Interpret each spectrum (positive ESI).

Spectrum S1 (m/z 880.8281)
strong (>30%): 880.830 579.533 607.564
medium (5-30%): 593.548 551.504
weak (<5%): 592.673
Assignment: [M+NH4]+ of TG 52:0, C55H106O6 (rule-based lipid annotation). Sum composition; the individual chains are not resolved. Retention time: 663 s.
Peak formulas, by exact mass: 551.504 C35H67O4+ | 579.533 C37H71O4+ | 592.673 C41H86N+ | 593.548 C38H73O4+ | 607.564 C39H75O4+ | 880.830 C55H110NO6+ (precursor)

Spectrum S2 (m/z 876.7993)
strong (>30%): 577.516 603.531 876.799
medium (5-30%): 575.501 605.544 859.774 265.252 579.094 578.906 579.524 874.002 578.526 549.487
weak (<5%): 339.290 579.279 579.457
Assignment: Level 3: TG 52:2 | C55H102O6 | [M+NH4]+. Sum composition; the individual chains are not resolved. Retention time: 635 s.
Peak formulas, by exact mass: 265.252 C18H33O+ | 339.290 C21H39O3+ | 549.487 C35H65O4+ | 575.501 C37H67O4+ | 577.516 C37H69O4+ | 579.457 C35H63O6+ | 603.531 C39H71O4+ | 859.774 C55H103O6+ loss of NH3 | 876.799 C55H106NO6+ (precursor)

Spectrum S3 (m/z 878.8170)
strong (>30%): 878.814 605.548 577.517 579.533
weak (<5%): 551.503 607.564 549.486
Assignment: triacylglycerol; TG 52:1; C55H104O6; [M+NH4]+. Retention time: 650 s.
Peak formulas, by exact mass: 549.486 C35H65O4+ | 551.503 C35H67O4+ | 577.517 C37H69O4+ | 579.533 C37H71O4+ | 605.548 C39H73O4+ | 607.564 C39H75O4+ | 878.814 C55H108NO6+ (precursor)

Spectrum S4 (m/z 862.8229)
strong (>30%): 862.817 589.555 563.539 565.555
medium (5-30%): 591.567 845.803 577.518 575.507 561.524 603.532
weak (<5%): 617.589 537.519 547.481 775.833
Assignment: Tentative: TG O-52:2 (C55H104O5, [M+NH4]+). Only the total of carbons and double bonds is known. (ether triacylglycerol). Retention time: 659 s.
Peak formulas, by exact mass: 561.524 C37H69O3+ | 563.539 C37H71O3+ | 565.555 C37H73O3+ | 577.518 C37H69O4+ | 589.555 C39H73O3+ | 591.567 C39H75O3+ | 862.817 C55H108NO5+ (precursor)

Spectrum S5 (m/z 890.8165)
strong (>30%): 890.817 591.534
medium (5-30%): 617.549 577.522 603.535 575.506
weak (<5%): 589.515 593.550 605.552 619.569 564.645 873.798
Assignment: Level 3: TG 53:2 | C56H104O6 | [M+NH4]+. Retention time: 645 s.
Peak formulas, by exact mass: 564.645 C39H82N+ | 575.506 C37H67O4+ | 577.522 C37H69O4+ | 589.515 C38H69O4+ | 591.534 C38H71O4+ | 593.550 C38H73O4+ | 603.535 C39H71O4+ | 605.552 C39H73O4+ | 617.549 C40H73O4+ | 619.569 C40H75O4+ | 890.817 C56H108NO6+ (precursor)

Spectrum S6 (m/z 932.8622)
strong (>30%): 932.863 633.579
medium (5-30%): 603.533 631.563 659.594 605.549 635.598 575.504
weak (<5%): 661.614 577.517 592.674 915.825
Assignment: [M+NH4]+ of TG 56:2, C59H110O6 (rule-based lipid annotation). Sum composition; the individual chains are not resolved. Retention time: 666 s.
Peak formulas, by exact mass: 575.504 C37H67O4+ | 577.517 C37H69O4+ | 592.674 C41H86N+ | 603.533 C39H71O4+ | 605.549 C39H73O4+ | 631.563 C41H75O4+ | 633.579 C41H77O4+ | 635.598 C41H79O4+ | 659.594 C43H79O4+ | 661.614 C43H81O4+ | 932.863 C59H114NO6+ (precursor)

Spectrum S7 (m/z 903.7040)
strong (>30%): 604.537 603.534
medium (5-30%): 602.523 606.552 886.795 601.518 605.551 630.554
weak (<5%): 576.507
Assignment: Not annotated. Retention time: 640 s.

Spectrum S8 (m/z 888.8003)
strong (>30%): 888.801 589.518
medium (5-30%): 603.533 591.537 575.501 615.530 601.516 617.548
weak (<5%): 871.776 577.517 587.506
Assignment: Level 3: TG 53:3 | C56H102O6 | [M+NH4]+. Only the total of carbons and double bonds is known. Retention time: 633 s.
Peak formulas, by exact mass: 575.501 C37H67O4+ | 577.517 C37H69O4+ | 587.506 C38H67O4+ | 589.518 C38H69O4+ | 591.537 C38H71O4+ | 601.516 C39H69O4+ | 603.533 C39H71O4+ | 615.530 C40H71O4+ | 617.548 C40H73O4+ | 871.776 C56H103O6+ loss of NH3 | 888.801 C56H106NO6+ (precursor)

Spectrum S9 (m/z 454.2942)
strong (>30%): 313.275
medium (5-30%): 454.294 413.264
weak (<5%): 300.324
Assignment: [M+H]+ of LPE 16:0, C21H44NO7P (rule-based lipid annotation). The spectrum gives chain length, not branching or attachment site. Retention time: 639 s.
Peak formulas, by exact mass: 300.324 C19H42NO+ | 313.275 C19H37O3+ | 413.264 C19H42O7P+ loss of C2H3N | 454.294 C21H45NO7P+ (precursor)

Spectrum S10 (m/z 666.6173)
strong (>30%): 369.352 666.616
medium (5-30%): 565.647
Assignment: cholesteryl ester; CE 18:2; C45H76O2; [M+NH4]+. Double-bond position and branching are not determined. Retention time: 645 s.
Peak formulas, by exact mass: 369.352 C27H45+ | 666.616 C45H80NO2+ (precursor)

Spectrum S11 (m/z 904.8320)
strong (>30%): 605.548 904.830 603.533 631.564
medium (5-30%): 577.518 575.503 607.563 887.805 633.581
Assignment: Lipid: TG 54:2 (C57H106O6, [M+NH4]+). Retention time: 650 s.
Peak formulas, by exact mass: 575.503 C37H67O4+ | 577.518 C37H69O4+ | 603.533 C39H71O4+ | 605.548 C39H73O4+ | 607.563 C39H75O4+ | 631.564 C41H75O4+ | 633.581 C41H77O4+ | 887.805 C57H107O6+ loss of NH3 | 904.830 C57H110NO6+ (precursor)

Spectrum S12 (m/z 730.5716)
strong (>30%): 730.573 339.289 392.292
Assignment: Composition C41H81NO7P+; not identified further. Likely class: Glycerophospholipids. Retention time: 655 s.
Peak formulas, by exact mass: 339.289 C21H39O3+ | 730.573 C41H81NO7P+ (precursor)

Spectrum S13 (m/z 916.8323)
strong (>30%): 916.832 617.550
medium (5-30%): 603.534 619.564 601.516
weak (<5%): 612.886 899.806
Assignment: [M+NH4]+ of TG 55:3, C58H106O6 (rule-based lipid annotation). Only the total of carbons and double bonds is known. Retention time: 646 s.
Peak formulas, by exact mass: 601.516 C39H69O4+ | 603.534 C39H71O4+ | 617.550 C40H73O4+ | 619.564 C40H75O4+ | 899.806 C58H107O6+ loss of NH3 | 916.832 C58H110NO6+ (precursor)

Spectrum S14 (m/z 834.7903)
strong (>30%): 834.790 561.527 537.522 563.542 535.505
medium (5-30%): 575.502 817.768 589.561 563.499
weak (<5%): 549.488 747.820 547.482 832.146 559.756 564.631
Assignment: Likely formula C53H100O5 ([M+NH4]+, ion C53H104NO5+). Likely class: Glycerolipids. Retention time: 645 s.
Peak formulas, by exact mass: 535.505 C35H67O3+ | 537.522 C35H69O3+ | 549.488 C35H65O4+ | 561.527 C37H69O3+ | 563.499 C36H67O4+ | 563.542 C37H71O3+ | 817.768 C53H101O5+ loss of NH3 | 834.790 C53H104NO5+ (precursor)

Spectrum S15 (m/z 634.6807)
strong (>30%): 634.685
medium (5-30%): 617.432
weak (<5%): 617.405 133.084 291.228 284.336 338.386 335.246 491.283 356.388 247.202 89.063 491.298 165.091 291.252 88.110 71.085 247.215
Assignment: No annotation. Retention time: 668 s.

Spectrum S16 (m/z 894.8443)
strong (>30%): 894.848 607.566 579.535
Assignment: Likely formula C56H108O6 ([M+NH4]+, ion C56H112NO6+). Likely class: Glycerolipids. Retention time: 669 s.
Peak formulas, by exact mass: 579.535 C37H71O4+ | 607.566 C39H75O4+ | 894.848 C56H112NO6+ (precursor)

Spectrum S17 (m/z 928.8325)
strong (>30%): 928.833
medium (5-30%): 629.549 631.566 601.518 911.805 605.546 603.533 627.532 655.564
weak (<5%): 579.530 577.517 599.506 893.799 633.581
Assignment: Lipid: TG 56:4 (C59H106O6, [M+NH4]+). Sum composition; the individual chains are not resolved. Retention time: 644 s.
Peak formulas, by exact mass: 577.517 C37H69O4+ | 599.506 C39H67O4+ | 601.518 C39H69O4+ | 603.533 C39H71O4+ | 605.546 C39H73O4+ | 627.532 C41H71O4+ | 629.549 C41H73O4+ | 631.566 C41H75O4+ | 633.581 C41H77O4+ | 655.564 C43H75O4+ | 893.799 C59H105O5+ loss of H2O + NH3 | 911.805 C59H107O6+ loss of NH3 | 928.833 C59H110NO6+ (precursor)

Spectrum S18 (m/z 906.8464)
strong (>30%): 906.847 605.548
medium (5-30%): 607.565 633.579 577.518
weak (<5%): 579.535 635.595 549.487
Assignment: Level 3: TG 54:1 | C57H108O6 | [M+NH4]+. Retention time: 664 s.
Peak formulas, by exact mass: 549.487 C35H65O4+ | 577.518 C37H69O4+ | 579.535 C37H71O4+ | 605.548 C39H73O4+ | 607.565 C39H75O4+ | 633.579 C41H77O4+ | 635.595 C41H79O4+ | 906.847 C57H112NO6+ (precursor)

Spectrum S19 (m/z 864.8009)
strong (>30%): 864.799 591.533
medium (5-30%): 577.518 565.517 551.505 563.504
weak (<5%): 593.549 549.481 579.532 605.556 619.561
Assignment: [M+NH4]+ of TG 51:1, C54H102O6 (rule-based lipid annotation). Sum composition; the individual chains are not resolved. Retention time: 643 s.
Peak formulas, by exact mass: 551.505 C35H67O4+ | 563.504 C36H67O4+ | 565.517 C36H69O4+ | 577.518 C37H69O4+ | 579.532 C37H71O4+ | 591.533 C38H71O4+ | 593.549 C38H73O4+ | 619.561 C40H75O4+ | 864.799 C54H106NO6+ (precursor)

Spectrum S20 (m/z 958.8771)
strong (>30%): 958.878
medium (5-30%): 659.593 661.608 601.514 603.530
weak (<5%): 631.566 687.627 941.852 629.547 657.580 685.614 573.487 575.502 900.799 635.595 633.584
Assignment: Level 3: TG 58:3 | C61H112O6 | [M+NH4]+. Only the total of carbons and double bonds is known. Retention time: 666 s.
Peak formulas, by exact mass: 573.487 C37H65O4+ | 575.502 C37H67O4+ | 601.514 C39H69O4+ | 603.530 C39H71O4+ | 629.547 C41H73O4+ | 631.566 C41H75O4+ | 633.584 C41H77O4+ | 635.595 C41H79O4+ | 657.580 C43H77O4+ | 659.593 C43H79O4+ | 661.608 C43H81O4+ | 685.614 C45H81O4+ | 687.627 C45H83O4+ | 900.799 C57H106NO6+ loss of C4H10 | 941.852 C61H113O6+ loss of NH3 | 958.878 C61H116NO6+ (precursor)

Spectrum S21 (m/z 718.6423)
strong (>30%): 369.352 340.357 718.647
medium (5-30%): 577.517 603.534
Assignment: Composition C49H84NO2+; not identified further. Retention time: 653 s.
Peak formulas, by exact mass: 340.357 C22H46NO+ | 369.352 C27H45+ | 577.517 C40H67NO+• | 603.534 C42H69NO+• | 718.647 C49H84NO2+ (precursor)

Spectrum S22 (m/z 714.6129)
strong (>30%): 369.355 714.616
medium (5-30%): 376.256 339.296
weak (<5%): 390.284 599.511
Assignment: [M+NH4]+ of CE 22:6, C49H76O2 (rule-based lipid annotation). Double-bond position and branching are not determined. Retention time: 632 s.

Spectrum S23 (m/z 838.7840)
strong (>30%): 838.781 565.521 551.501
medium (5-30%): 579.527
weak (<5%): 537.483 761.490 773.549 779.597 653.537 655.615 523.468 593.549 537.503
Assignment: triacylglycerol; TG 49:0; C52H100O6; [M+NH4]+. Sum composition; the individual chains are not resolved. Retention time: 643 s.
Peak formulas, by exact mass: 523.468 C33H63O4+ | 551.501 C35H67O4+ | 565.521 C36H69O4+ | 593.549 C38H73O4+ | 838.781 C52H104NO6+ (precursor)

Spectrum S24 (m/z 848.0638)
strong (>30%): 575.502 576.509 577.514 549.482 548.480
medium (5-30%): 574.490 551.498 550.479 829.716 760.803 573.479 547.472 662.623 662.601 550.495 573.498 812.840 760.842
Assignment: Not annotated. Retention time: 635 s.

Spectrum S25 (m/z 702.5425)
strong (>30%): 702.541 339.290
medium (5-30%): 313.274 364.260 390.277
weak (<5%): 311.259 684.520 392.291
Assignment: Composition C39H77NO7P+; not identified further. Likely class: Glycerophospholipids. Retention time: 640 s.
Peak formulas, by exact mass: 311.259 C19H35O3+ | 313.274 C19H37O3+ | 339.290 C21H39O3+ | 364.260 C18H39NO4P+ | 390.277 C20H41NO4P+ | 392.291 C20H43NO4P+ | 702.541 C39H77NO7P+ (precursor)

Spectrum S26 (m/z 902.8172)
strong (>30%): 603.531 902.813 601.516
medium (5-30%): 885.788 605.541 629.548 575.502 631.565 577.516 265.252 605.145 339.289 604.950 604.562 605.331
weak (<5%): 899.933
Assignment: Composition C57H108NO6+; not identified further. Likely class: Glycerolipids. Retention time: 638 s.
Peak formulas, by exact mass: 265.252 C18H33O+ | 339.289 C21H39O3+ | 575.502 C37H67O4+ | 577.516 C37H69O4+ | 601.516 C39H69O4+ | 603.531 C39H71O4+ | 604.562 C39H74NO3+ | 605.541 C38H71NO4+• | 629.548 C41H73O4+ | 631.565 C41H75O4+ | 885.788 C57H105O6+ loss of NH3 | 902.813 C57H108NO6+ (precursor)

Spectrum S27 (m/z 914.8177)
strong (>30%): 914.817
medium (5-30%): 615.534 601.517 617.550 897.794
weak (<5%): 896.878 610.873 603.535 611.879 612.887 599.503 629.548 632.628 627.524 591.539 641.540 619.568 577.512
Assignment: [M+NH4]+ of TG 55:4, C58H104O6 (rule-based lipid annotation). Retention time: 636 s.
Peak formulas, by exact mass: 599.503 C39H67O4+ | 601.517 C39H69O4+ | 603.535 C39H71O4+ | 615.534 C40H71O4+ | 617.550 C40H73O4+ | 619.568 C40H75O4+ | 629.548 C41H73O4+ | 897.794 C58H105O6+ loss of NH3 | 914.817 C58H108NO6+ (precursor)

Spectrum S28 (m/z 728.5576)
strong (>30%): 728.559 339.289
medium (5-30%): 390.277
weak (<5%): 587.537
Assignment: Likely formula C41H78NO7P ([M+H]+, ion C41H79NO7P+). Likely class: Glycerophospholipids. Retention time: 643 s.
Peak formulas, by exact mass: 339.289 C21H39O3+ | 587.537 C39H71O3+ | 728.559 C41H79NO7P+ (precursor)

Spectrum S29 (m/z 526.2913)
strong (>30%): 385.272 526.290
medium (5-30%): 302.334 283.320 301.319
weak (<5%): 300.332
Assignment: LPE 22:6, C27H44NO7P, [M+H]+; lysophosphatidylethanolamine by its class-specific fragments. Retention time: 637 s.
Peak formulas, by exact mass: 385.272 C25H37O3+ | 526.290 C27H45NO7P+ (precursor)

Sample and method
Source: Mus musculus
Study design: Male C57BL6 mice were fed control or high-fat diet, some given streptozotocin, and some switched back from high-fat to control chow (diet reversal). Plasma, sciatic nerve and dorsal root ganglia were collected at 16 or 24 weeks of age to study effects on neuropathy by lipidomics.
Treatment: control diet
Strain: C57BL/6
Time: 16 weeks of age
Material: dorsal root ganglia
Dataset: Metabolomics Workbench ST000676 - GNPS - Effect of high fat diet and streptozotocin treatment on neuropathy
